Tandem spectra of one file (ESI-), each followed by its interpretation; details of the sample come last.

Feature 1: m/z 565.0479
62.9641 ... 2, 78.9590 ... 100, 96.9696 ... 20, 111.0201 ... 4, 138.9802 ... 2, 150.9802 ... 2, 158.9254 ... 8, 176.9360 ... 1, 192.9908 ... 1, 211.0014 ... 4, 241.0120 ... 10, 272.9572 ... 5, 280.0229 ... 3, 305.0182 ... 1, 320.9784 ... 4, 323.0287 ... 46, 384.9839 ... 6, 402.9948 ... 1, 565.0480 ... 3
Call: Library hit: Uridine diphosphate glucose; C15H24N2O17P2; [M-H]-; C1(O)C(COP(=O)(O)OP(=O)(O)OC2OC(CO)C(O)C(O)C2O)OC(n2ccc(=O)[nH]c2=O)C1O. No standard was run, so an isomer is possible. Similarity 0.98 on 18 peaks. tR 7.8 min. Collision energy 77.

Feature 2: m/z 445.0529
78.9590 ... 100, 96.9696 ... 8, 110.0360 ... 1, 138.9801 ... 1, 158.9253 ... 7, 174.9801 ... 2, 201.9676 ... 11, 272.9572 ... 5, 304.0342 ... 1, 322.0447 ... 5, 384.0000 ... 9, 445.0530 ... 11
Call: Fragments: 384.0000 C9H12N3O10P2-, 201.9676 C2H6NO6P2-, 96.9696 H2O4P-, 78.9590 O3P-. [M-H]-, C11H20N4O11P2, C1(COP(=O)(O)OP(=O)(O)OCCN)OC(n2ccc(N)nc2=O)C(O)C1O, Cdp-ethanolamine [level 2]. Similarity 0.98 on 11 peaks. tR 7.9 min. Collision energy 77.

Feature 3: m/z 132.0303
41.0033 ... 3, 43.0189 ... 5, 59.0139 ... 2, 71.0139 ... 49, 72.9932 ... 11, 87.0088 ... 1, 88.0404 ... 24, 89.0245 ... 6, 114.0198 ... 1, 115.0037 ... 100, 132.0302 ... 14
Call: Composition C4H6NO4-; not identified further. tR 7.9 min. Collision energy 77.

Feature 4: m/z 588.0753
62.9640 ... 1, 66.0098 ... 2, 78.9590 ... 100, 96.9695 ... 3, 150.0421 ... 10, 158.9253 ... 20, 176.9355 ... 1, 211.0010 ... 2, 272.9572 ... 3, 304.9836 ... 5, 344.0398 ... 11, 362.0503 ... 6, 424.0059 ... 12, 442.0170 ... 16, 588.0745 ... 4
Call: C16H25N5O15P2, seen as [M-H]-. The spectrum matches GDP-L-fucose, CC1OC(OP(=O)(O)OP(=O)(O)OCC2OC(n3cnc4c(=O)nc(N)[nH]c43)C(O)C2O)C(O)C(O)C1O (MSI level 2). No standard was run, so an isomer is possible. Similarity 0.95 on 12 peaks. tR 8.0 min. Collision energy 77.

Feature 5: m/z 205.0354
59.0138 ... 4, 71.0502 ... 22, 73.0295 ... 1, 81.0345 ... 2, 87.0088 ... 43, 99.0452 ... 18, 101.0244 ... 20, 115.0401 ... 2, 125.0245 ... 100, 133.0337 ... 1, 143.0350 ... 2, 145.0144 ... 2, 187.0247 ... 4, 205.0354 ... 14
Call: Fragments: 125.0245 C6H5O3-, 101.0244 C4H5O3-, 99.0452 C5H7O2-, 87.0088 C3H3O3-, 81.0345 C5H5O-, 71.0502 C4H7O-. C7H10O7, seen as [M-H]-. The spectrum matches 2-methylcitrate, CC(C(=O)O)C(O)(CC(=O)O)C(=O)O (MSI level 2). No standard was run, so an isomer is possible. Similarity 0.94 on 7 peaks. tR 8.0 min. Collision energy 77.

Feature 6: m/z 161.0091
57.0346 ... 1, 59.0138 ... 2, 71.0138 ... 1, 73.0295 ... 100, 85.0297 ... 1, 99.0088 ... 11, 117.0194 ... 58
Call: Ion C5H5O6-, likely [M-H]- of C5H6O6; structure open. tR 8.0 min. Collision energy 77.
Possible structures for C5H6O6 [M-H]- (probability): ethane-1,1,2-tricarboxylic acid, O=C(O)CC(C(=O)O)C(=O)O, p=0.07; 4-carboxyoxy-4-oxobutanoic acid, O=C(O)CCC(=O)OC(=O)O, p=0.04; none of these, p=0.89

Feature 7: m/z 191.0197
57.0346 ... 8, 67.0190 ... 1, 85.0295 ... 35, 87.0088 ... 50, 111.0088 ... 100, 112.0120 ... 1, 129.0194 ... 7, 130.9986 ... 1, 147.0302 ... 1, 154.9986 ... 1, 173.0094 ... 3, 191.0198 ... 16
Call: [M-H]-, C6H8O7, O=C(O)CC(O)(CC(=O)O)C(=O)O, Citric acid [level 2]. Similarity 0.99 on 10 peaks. tR 8.2 min. Collision energy 77.

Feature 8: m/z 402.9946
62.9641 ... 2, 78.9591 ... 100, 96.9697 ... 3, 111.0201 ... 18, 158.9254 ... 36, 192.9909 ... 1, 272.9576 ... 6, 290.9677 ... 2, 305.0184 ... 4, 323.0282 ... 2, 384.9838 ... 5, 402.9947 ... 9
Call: [M-H]-, C9H14N2O12P2, O=c1ccn(C2OC(COP(=O)(O)OP(=O)(O)O)C(O)C2O)c(=O)[nH]1, Uridine 5'-diphosphate [level 2]. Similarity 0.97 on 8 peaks. tR 8.2 min. Collision energy 77.

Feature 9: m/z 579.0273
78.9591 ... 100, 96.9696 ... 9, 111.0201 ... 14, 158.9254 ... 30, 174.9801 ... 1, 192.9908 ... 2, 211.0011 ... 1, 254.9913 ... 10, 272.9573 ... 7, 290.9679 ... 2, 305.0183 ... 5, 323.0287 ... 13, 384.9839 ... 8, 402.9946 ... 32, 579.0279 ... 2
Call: Neutral formula C15H22N2O18P2 ([M-H]-); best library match Uridine 5'-diphosphoglucuronic acid, SMILES O=C(O)C1OC(OP(=O)(O)OP(=O)(O)OCC2OC(n3ccc(=O)[nH]c3=O)C(O)C2O)C(O)C(O)C1O. No standard was run, so an isomer is possible. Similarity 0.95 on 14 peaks. tR 8.3 min. Collision energy 77.

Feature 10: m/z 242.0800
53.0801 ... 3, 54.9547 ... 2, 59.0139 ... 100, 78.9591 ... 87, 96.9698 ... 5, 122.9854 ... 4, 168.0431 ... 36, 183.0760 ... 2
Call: Composition C7H17NO6P-; not identified further. tR 8.4 min. Collision energy 77.

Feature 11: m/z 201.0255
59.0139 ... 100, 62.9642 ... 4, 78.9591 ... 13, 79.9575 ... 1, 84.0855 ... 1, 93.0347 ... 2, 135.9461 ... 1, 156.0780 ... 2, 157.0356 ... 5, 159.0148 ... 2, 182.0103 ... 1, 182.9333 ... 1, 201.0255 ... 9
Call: No confident match or formula. tR 8.5 min. Collision energy 77.

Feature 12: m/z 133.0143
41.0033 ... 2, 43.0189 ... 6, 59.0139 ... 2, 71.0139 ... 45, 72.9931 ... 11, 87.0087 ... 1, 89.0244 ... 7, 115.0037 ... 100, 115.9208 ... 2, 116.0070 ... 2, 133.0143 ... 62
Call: Fragments: 115.0037 C4H3O4-, 71.0139 C3H3O2-. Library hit: Malic acid; C4H6O5; [M-H]-; O=C(O)CC(O)C(=O)O. Isomers are not excluded. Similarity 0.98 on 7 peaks. tR 8.6 min. Collision energy 77.

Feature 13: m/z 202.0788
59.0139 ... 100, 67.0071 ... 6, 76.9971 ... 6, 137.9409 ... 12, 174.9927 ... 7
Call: No confident match or formula. tR 9.5 min. Collision energy 77.

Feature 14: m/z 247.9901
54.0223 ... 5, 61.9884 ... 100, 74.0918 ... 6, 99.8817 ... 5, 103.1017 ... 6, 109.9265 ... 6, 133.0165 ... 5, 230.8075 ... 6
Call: No confident match or formula. tR 9.9 min. Collision energy 77.

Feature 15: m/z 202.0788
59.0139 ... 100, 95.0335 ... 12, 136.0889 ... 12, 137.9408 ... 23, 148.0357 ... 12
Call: Unassigned. tR 9.9 min. Collision energy 77.

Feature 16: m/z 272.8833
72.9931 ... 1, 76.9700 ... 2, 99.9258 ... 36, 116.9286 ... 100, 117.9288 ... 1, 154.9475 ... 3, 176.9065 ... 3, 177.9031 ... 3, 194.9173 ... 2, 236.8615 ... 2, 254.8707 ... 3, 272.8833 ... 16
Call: Unassigned. tR 10.0 min. Collision energy 77.

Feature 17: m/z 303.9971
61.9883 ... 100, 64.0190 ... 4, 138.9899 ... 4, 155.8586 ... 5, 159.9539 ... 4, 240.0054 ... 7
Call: Unknown. tR 10.3 min. Collision energy 77.

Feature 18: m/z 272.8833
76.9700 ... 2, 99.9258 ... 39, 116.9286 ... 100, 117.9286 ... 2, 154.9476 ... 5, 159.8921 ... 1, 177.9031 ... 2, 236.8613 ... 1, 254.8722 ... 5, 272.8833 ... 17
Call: Not annotated. tR 10.4 min. Collision energy 77.

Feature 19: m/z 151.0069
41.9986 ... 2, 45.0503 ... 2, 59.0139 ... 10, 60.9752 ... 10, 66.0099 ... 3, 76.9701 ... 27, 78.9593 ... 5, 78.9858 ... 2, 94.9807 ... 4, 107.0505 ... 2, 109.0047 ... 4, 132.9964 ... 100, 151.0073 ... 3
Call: Composition C4H7O4S-; not identified further. tR 10.6 min. Collision energy 77.

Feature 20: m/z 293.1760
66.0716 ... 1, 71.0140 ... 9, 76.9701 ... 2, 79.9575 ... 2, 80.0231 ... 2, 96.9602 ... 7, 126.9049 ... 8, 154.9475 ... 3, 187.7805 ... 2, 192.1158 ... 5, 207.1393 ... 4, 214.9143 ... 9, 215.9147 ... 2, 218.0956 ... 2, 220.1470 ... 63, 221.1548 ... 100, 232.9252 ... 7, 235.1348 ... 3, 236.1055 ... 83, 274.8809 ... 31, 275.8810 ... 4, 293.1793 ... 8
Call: Peaks explained: 221.1548 C14H21O2-, 207.1393 C13H19O2-, 71.0140 C3H3O2-. Level 2: 6-Gingerol | C17H26O4 | [M-H]- | CCCCCC(O)CC(=O)CCc1ccc(O)c(OC)c1 Isomers are not excluded. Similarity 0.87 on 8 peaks. tR 10.6 min. Collision energy 77.

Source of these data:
Sample origin: Mus musculus
Instrument: Thermo orbitrap exploris 240
Preparation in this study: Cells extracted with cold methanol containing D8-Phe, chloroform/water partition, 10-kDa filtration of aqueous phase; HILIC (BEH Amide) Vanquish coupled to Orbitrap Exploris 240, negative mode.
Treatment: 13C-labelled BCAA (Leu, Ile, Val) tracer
Genotype: control (empty vector)
Time: 24 h
Material: differentiated brown adipocytes
Sample: Cell
Study: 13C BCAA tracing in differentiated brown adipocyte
